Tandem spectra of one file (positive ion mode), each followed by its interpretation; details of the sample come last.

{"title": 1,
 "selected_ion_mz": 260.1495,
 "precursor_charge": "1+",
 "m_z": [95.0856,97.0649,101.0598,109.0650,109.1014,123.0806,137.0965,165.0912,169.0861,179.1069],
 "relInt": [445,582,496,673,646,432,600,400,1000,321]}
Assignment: Composition C12H22NO5+; not identified further. tR 2.1 min.
Annotated peaks: 179.1069 C11H15O2+ | 169.0861 C9H13O3+ | 165.0912 C10H13O2+ | 137.0965 C9H13O+ | 109.1014 C8H13+ | 109.0650 C7H9O+ | 101.0598 C5H9O2+ | 97.0649 C6H9O+ | 95.0856 C7H11+

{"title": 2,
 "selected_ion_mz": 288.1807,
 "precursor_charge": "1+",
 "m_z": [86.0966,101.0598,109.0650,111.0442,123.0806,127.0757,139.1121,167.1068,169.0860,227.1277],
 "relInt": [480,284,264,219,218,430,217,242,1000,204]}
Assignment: Composition C14H26NO5+; not identified further. tR 2.2 min.
Annotated peaks: 227.1277 C12H19O4+ | 169.0860 C9H13O3+ | 167.1068 C10H15O2+ | 139.1121 C9H15O+ | 127.0757 C7H11O2+ | 111.0442 C6H7O2+ | 109.0650 C7H9O+ | 101.0598 C5H9O2+

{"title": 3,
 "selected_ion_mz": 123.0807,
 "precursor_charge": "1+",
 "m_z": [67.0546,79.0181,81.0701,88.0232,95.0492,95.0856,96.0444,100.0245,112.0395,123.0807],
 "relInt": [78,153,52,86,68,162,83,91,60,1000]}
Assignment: Ion C8H11O+, likely [M+H]+ of C8H10O; structure open. tR 2.0 min.
Annotated peaks: 95.0856 C7H11+ | 95.0492 C6H7O+ | 81.0701 C6H9+ | 79.0181 C5H3O+ | 67.0546 C5H7+

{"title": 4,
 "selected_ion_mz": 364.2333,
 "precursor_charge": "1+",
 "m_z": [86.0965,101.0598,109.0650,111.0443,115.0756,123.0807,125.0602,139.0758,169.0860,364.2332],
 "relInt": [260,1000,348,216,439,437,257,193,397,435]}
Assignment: Composition C17H34NO7+; not identified further. tR 2.2 min.
Annotated peaks: 364.2332 precursor | 169.0860 C9H13O3+ | 139.0758 C8H11O2+ | 125.0602 C7H9O2+ | 115.0756 C6H11O2+ | 111.0443 C6H7O2+ | 109.0650 C7H9O+ | 101.0598 C5H9O2+

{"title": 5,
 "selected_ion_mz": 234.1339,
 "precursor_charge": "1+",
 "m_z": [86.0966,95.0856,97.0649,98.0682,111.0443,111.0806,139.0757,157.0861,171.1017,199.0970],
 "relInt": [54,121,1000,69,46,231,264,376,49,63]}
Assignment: Ion C10H20NO5+, likely [M+NH4]+ of C10H16O5; structure open. tR 2.1 min.
Annotated peaks: 199.0970 C10H15O4+ | 171.1017 C9H15O3+ | 157.0861 C8H13O3+ | 139.0757 C8H11O2+ | 111.0806 C7H11O+ | 111.0443 C6H7O2+ | 97.0649 C6H9O+ | 95.0856 C7H11+

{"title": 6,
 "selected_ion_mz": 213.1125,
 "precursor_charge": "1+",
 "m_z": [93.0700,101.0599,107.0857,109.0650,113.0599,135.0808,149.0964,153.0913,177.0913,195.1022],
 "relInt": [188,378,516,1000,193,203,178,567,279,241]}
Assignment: Composition C11H17O4+; not identified further. tR 2.3 min.
Annotated peaks: 195.1022 C11H15O3+ | 177.0913 C11H13O2+ | 153.0913 C9H13O2+ | 149.0964 C10H13O+ | 135.0808 C9H11O+ | 113.0599 C6H9O2+ | 109.0650 C7H9O+ | 107.0857 C8H11+ | 101.0599 C5H9O2+ | 93.0700 C7H9+

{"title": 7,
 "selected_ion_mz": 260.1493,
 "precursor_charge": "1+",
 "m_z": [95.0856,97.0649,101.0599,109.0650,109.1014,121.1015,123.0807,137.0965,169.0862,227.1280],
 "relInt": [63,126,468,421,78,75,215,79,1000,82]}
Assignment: Composition C12H22NO5+; not identified further. tR 2.3 min.
Annotated peaks: 169.0862 C9H13O3+ | 137.0965 C9H13O+ | 109.1014 C8H13+ | 109.0650 C7H9O+ | 101.0599 C5H9O2+ | 97.0649 C6H9O+ | 95.0856 C7H11+

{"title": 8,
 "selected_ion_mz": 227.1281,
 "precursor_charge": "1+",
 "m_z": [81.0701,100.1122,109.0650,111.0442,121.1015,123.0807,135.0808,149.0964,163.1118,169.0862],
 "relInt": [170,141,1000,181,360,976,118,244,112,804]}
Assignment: Formula only (level 4): ion C12H19O4+; adduct uncertain. tR 2.3 min.
Annotated peaks: 169.0862 C9H13O3+ | 163.1118 C11H15O+ | 149.0964 C10H13O+ | 135.0808 C9H11O+ | 111.0442 C6H7O2+ | 109.0650 C7H9O+ | 81.0701 C6H9+

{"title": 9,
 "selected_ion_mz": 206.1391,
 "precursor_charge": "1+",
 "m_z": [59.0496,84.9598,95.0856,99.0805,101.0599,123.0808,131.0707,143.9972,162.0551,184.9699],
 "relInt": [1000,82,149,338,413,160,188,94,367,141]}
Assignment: Ion C9H20NO4+, likely [M+NH4]+ of C9H16O4; structure open. tR 1.9 min.
Annotated peaks: 131.0707 C6H11O3+ | 101.0599 C5H9O2+ | 99.0805 C6H11O+ | 95.0856 C7H11+ | 59.0496 C3H7O+

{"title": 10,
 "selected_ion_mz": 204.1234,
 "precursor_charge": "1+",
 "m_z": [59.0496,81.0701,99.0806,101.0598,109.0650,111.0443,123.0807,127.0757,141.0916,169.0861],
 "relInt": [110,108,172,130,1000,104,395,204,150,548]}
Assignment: Ion C9H18NO4+, likely [M+NH4]+ of C9H14O4; structure open. tR 2.2 min.
Annotated peaks: 169.0861 C9H13O3+ | 141.0916 C8H13O2+ | 127.0757 C7H11O2+ | 111.0443 C6H7O2+ | 109.0650 C7H9O+ | 101.0598 C5H9O2+ | 99.0806 C6H11O+ | 81.0701 C6H9+ | 59.0496 C3H7O+
Chance of each structure for C9H14O4 [M+NH4]+: 3-(2,2-dimethyl-5-oxooxolan-3-yl)propanoic acid, CC1(C)OC(=O)CC1CCC(=O)O 0.06 | 3-hydroxy-5,5-dimethyl-3-(2-oxopropyl)oxolan-2-one, CC(=O)CC1(O)CC(C)(C)OC1=O 0.04 | something else 0.90

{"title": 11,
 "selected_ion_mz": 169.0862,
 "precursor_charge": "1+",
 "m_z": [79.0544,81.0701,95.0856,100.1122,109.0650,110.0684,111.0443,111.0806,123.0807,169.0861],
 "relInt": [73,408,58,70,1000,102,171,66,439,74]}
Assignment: Composition C9H13O3+; not identified further. tR 2.0 min.
Annotated peaks: 169.0861 precursor | 111.0806 C7H11O+ | 111.0443 C6H7O2+ | 109.0650 C7H9O+ | 95.0856 C7H11+ | 81.0701 C6H9+ | 79.0544 C6H7+

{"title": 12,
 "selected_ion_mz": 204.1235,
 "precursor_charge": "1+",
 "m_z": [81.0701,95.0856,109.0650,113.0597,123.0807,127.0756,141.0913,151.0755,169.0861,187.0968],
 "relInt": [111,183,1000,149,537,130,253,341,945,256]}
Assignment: Composition C9H18NO4+; not identified further. tR 2.4 min.
Annotated peaks: 187.0968 C9H15O4+ | 169.0861 C9H13O3+ | 151.0755 C9H11O2+ | 141.0913 C8H13O2+ | 127.0756 C7H11O2+ | 113.0597 C6H9O2+ | 109.0650 C7H9O+ | 95.0856 C7H11+ | 81.0701 C6H9+

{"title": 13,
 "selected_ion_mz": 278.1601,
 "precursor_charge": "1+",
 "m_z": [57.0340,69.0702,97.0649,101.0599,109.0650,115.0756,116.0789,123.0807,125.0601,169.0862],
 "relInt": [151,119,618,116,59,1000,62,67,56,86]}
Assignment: Ion C12H24NO6+, likely [M+NH4]+ of C12H20O6; structure open. tR 2.3 min.
Annotated peaks: 169.0862 C9H13O3+ | 125.0601 C7H9O2+ | 115.0756 C6H11O2+ | 109.0650 C7H9O+ | 101.0599 C5H9O2+ | 97.0649 C6H9O+ | 69.0702 C5H9+ | 57.0340 C3H5O+

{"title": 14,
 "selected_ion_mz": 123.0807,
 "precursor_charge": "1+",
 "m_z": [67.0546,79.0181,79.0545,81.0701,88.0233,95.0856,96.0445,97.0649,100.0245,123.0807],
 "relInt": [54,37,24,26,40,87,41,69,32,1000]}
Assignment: Composition C8H11O+; not identified further. tR 1.9 min.
Annotated peaks: 97.0649 C6H9O+ | 95.0856 C7H11+ | 81.0701 C6H9+ | 79.0545 C6H7+ | 79.0181 C5H3O+ | 67.0546 C5H7+

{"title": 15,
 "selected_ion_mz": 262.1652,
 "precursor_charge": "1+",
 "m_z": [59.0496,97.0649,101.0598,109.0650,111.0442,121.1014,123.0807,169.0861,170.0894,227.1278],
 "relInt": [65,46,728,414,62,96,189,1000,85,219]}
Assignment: Ion C12H24NO5+, likely [M+NH4]+ of C12H20O5; structure open. tR 2.0 min.
Annotated peaks: 227.1278 C12H19O4+ | 169.0861 C9H13O3+ | 111.0442 C6H7O2+ | 109.0650 C7H9O+ | 101.0598 C5H9O2+ | 97.0649 C6H9O+ | 59.0496 C3H7O+

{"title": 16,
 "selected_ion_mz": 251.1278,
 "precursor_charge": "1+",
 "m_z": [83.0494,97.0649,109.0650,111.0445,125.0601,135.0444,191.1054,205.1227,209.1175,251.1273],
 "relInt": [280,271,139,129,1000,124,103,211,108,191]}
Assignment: Ion C14H19O4+, likely [M+H]+ of C14H18O4; structure open. tR 2.3 min.
Annotated peaks: 251.1273 precursor | 209.1175 C12H17O3+ | 205.1227 C13H17O2+ | 135.0444 C8H7O2+ | 125.0601 C7H9O2+ | 111.0445 C6H7O2+ | 109.0650 C7H9O+ | 97.0649 C6H9O+ | 83.0494 C5H7O+

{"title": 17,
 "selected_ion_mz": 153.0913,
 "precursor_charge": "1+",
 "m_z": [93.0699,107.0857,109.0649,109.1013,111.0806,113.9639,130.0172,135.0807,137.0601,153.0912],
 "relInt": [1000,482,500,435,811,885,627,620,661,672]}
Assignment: Composition C9H13O2+; not identified further. tR 2.2 min.
Annotated peaks: 153.0912 precursor | 137.0601 C8H9O2+ | 135.0807 C9H11O+ | 111.0806 C7H11O+ | 109.1013 C8H13+ | 109.0649 C7H9O+ | 107.0857 C8H11+ | 93.0699 C7H9+

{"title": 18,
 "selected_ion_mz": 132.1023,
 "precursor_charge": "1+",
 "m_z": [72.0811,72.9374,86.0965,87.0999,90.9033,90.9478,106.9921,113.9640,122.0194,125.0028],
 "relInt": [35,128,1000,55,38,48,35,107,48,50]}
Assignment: Ion C6H14NO2+, likely [M+H]+ of C6H13NO2; structure open. Likely class: Carboxylic acids and derivatives. tR 2.1 min.
Annotated peaks: 86.0965 C5H12N+
Chance of each structure for C6H13NO2 [M+H]+: Leucine, CC(C)CC(N)C(=O)O 0.29 | Isoleucine, CCC(C)C(N)C(=O)O 0.12 | Norleucine, CCCCC(N)C(=O)O 0.05 | something else 0.54

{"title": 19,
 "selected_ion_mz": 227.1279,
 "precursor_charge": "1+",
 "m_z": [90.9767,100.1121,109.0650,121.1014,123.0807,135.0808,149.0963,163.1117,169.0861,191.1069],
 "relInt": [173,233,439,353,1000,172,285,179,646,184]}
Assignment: Ion C12H19O4+, likely [M+H]+ of C12H18O4; structure open. tR 1.9 min.
Annotated peaks: 191.1069 C12H15O2+ | 169.0861 C9H13O3+ | 163.1117 C11H15O+ | 149.0963 C10H13O+ | 135.0808 C9H11O+ | 109.0650 C7H9O+

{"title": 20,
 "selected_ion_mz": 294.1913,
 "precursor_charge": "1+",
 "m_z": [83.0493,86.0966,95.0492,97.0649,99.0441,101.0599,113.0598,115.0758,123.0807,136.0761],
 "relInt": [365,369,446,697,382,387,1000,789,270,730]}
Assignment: Composition C13H28NO6+; not identified further. tR 2.1 min.
Annotated peaks: 115.0758 C6H11O2+ | 113.0598 C6H9O2+ | 101.0599 C5H9O2+ | 99.0441 C5H7O2+ | 97.0649 C6H9O+ | 95.0492 C6H7O+ | 83.0493 C5H7O+

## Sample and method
Sample origin: Mus musculus
Acquired on: Q Exactive
Preparation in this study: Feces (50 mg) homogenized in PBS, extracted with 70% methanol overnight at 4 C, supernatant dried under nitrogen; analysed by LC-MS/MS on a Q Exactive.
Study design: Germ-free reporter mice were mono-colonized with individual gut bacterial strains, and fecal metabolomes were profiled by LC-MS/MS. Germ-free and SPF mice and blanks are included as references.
Treatment: mono-colonized with Closhidium histolytica
Material: feces
Project: Mono-Colonized GF Reporter Mice
